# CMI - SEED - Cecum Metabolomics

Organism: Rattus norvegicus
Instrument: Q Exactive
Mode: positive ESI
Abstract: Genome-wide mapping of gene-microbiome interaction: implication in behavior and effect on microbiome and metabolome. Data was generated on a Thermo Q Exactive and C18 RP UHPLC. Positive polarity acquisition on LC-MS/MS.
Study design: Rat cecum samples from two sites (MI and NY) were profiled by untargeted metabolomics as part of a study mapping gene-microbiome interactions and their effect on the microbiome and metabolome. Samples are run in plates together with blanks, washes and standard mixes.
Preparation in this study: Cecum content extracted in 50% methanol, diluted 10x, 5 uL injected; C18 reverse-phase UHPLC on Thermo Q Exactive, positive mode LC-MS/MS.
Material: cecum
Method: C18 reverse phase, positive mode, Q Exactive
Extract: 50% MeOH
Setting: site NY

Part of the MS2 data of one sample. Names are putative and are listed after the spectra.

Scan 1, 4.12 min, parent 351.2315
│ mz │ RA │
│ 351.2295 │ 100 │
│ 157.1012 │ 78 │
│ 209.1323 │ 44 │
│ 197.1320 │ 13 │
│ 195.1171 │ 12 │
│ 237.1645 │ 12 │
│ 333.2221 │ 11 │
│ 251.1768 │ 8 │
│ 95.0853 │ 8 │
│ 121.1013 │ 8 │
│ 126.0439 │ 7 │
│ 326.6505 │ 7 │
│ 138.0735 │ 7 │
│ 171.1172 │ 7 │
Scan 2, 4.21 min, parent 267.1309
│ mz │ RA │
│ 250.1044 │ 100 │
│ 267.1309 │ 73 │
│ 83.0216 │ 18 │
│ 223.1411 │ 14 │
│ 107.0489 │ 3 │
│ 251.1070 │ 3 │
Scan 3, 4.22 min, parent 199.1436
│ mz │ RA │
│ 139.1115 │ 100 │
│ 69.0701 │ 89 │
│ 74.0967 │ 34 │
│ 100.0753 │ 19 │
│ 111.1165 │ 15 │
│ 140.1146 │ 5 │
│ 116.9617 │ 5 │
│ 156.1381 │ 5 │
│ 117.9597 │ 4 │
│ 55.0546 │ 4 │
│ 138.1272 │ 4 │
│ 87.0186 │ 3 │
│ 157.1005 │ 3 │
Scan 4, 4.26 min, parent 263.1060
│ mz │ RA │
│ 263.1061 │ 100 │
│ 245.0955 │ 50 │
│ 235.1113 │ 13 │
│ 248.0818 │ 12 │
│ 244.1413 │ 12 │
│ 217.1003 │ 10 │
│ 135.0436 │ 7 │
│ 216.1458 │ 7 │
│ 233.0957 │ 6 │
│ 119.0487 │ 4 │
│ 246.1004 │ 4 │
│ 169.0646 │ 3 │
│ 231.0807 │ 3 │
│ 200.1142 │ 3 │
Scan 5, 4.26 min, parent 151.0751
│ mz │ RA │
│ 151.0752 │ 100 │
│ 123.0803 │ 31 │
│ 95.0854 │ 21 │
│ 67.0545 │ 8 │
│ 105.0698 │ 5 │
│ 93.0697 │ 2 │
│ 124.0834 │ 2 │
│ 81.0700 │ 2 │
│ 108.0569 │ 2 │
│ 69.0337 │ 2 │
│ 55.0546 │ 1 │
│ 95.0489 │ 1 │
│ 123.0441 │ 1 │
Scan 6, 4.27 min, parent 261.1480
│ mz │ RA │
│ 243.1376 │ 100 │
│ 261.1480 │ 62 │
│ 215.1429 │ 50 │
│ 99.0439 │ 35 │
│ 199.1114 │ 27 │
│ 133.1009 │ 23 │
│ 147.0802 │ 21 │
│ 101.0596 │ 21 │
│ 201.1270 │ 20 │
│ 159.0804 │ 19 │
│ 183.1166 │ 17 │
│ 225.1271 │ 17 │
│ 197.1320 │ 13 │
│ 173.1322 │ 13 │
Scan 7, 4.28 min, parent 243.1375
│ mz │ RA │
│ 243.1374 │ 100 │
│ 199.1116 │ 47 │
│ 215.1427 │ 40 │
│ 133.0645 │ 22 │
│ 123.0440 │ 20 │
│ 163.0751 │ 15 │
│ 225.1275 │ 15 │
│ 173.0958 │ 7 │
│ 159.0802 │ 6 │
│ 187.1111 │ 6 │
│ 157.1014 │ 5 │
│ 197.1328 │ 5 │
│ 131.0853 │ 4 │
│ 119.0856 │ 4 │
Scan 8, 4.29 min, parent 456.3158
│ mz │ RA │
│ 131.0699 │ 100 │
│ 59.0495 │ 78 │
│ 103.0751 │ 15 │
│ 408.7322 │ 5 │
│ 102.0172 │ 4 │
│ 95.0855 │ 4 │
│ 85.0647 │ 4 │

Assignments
1 (351.2315): Ion formula probably C24H31O2+. (p = 0.53).
Annotated peaks: m/z 95.0853 C7H11+; m/z 121.1013 C9H13+; m/z 157.1012 C12H13+; m/z 171.1172 C13H15+; m/z 195.1171 C15H15+; m/z 197.1320 C15H17+; m/z 209.1323 C16H17+; m/z 237.1645 C18H21+; m/z 333.2221 C24H29O+ loss of H2O; m/z 351.2295 precursor
2 (267.1309): Ion C11H20N2NaO4+, likely [M+Na]+ of C11H20N2O4; structure open.
Chance of each structure for C11H20N2O4 [M+Na]+: 2-(carbamoylcarbamoyl)-2-ethyl-3-methylhexanoic acid, CCCC(C)C(CC)(C(=O)O)C(=O)NC(N)=O 25%; not listed 75%
Annotated peaks: m/z 223.1411 C10H20N2NaO2+ loss of CO2; m/z 250.1044 C11H17NNaO4+ loss of NH3; m/z 267.1309 precursor
3 (199.1436): Ion C10H19N2O2+, likely [M+H]+ of C10H18N2O2; structure open.
Chance of each structure for C10H18N2O2 [M+H]+: N-carbamoyl-2-ethylideneheptanamide, CC=C(CCCCC)C(=O)NC(N)=O 9%; 2-amino-5-hexyl-5-methyl-1,3-oxazol-4-one, CCCCCCC1(C)OC(N)=NC1=O 9%; not listed 82%
Annotated peaks: m/z 69.0701 C5H9+; m/z 74.0967 C4H12N+; m/z 100.0753 C5H10NO+ loss of C5H9NO; m/z 111.1165 C8H15+ loss of C2H4N2O2; m/z 139.1115 C9H15O+ loss of CH4N2O; m/z 156.1381 C9H18NO+ loss of HNCO
4 (263.1060): The ion is C18H15O2+.
Annotated peaks: m/z 119.0487 C8H7O+; m/z 135.0436 C8H7O2+; m/z 169.0646 C12H9O+ loss of C6H6O; m/z 217.1003 C17H13+ loss of CH2O2; m/z 231.0807 C17H11O+ loss of CH4O; m/z 233.0957 C17H13O+ loss of CH2O; m/z 235.1113 C17H15O+ loss of CO; m/z 245.0955 C18H13O+ loss of H2O; m/z 248.0818 C17H12O2+•; m/z 263.1061 precursor
5 (151.0751): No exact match. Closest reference: 4-Methylcatechol, Cc1ccc(O)c(O)c1 ([M+H]+ 125.0597), shifted by +26.0157 (+C2H2). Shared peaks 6, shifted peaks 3. Likely C9H10O2, observed as [M+H]+. Suggests C2H2 more (two carbons and a double bond). The formula is firmer than the structure.
Annotated peaks: m/z 55.0546 C4H7+ loss of C5H4O2; m/z 67.0545 C5H7+ loss of C4H4O2; m/z 69.0337 C4H5O+ loss of C5H6O; m/z 81.0700 C6H9+ loss of C3H2O2; m/z 93.0697 C7H9+ loss of C2H2O2; m/z 95.0489 C6H7O+ loss of C3H4O; m/z 95.0854 C7H11+ loss of C2O2; m/z 105.0698 C8H9+ loss of CH2O2; m/z 123.0803 C8H11O+ loss of CO; m/z 151.0752 precursor
6 (261.1480): Ion C16H21O3+, likely [M+H]+ of C16H20O3; structure open.
Chance of each structure: CC(O)C=CC1C=CC(=O)C1=CCCCCCC(=O)O as [M+H-H2O]+ 7%; CC=CCC1C=CC(=O)C1=CCC1CCCC(=O)O1 as [M+H]+ 5%; not listed 88%
Annotated peaks: m/z 99.0439 C5H7O2+; m/z 101.0596 C5H9O2+; m/z 133.1009 C10H13+; m/z 147.0802 C10H11O+; m/z 159.0804 C11H11O+; m/z 173.1322 C13H17+ loss of C3H4O3; m/z 183.1166 C14H15+ loss of C2H6O3; m/z 197.1320 C15H17+ loss of CH2O2 + H2O; m/z 199.1114 C14H15O+ loss of C2H6O2; m/z 201.1270 C14H17O+ loss of C2H4O2; m/z 215.1429 C15H19O+ loss of CH2O2; m/z 225.1271 C16H17O+ loss of 2 H2O; m/z 243.1376 C16H19O2+ loss of H2O; m/z 261.1480 precursor
7 (243.1375): The ion is C16H19O2+.
Annotated peaks: m/z 119.0856 C9H11+; m/z 123.0440 C7H7O2+; m/z 131.0853 C10H11+; m/z 133.0645 C9H9O+; m/z 157.1014 C12H13+ loss of C4H6O2; m/z 159.0802 C11H11O+ loss of C5H8O; m/z 163.0751 C10H11O2+ loss of C6H8; m/z 173.0958 C12H13O+ loss of C4H6O; m/z 187.1111 C13H15O+ loss of C3H4O; m/z 197.1328 C15H17+ loss of CH2O2; m/z 199.1116 C14H15O+ loss of C2H4O; m/z 215.1427 C15H19O+ loss of CO; m/z 225.1275 C16H17O+ loss of H2O; m/z 243.1374 precursor
8 (456.3158): Ion C21H46NO9+, likely [M+NH4]+ of C21H42O9; structure open. (p = 0.98).
Chance of each structure for C21H42O9 [M+NH4]+: CC(O)COC(C)COC(C)COC(C)COC(C)COC(C)COC(C)C(=O)O (in silico) 15%; CC(O)COC(C)COC(C)COC(C)COC(C)COC(C)COCCC(=O)O 5%; not listed 80%
Annotated peaks: m/z 59.0495 C3H7O+; m/z 103.0751 C5H11O2+; m/z 131.0699 C6H11O3+
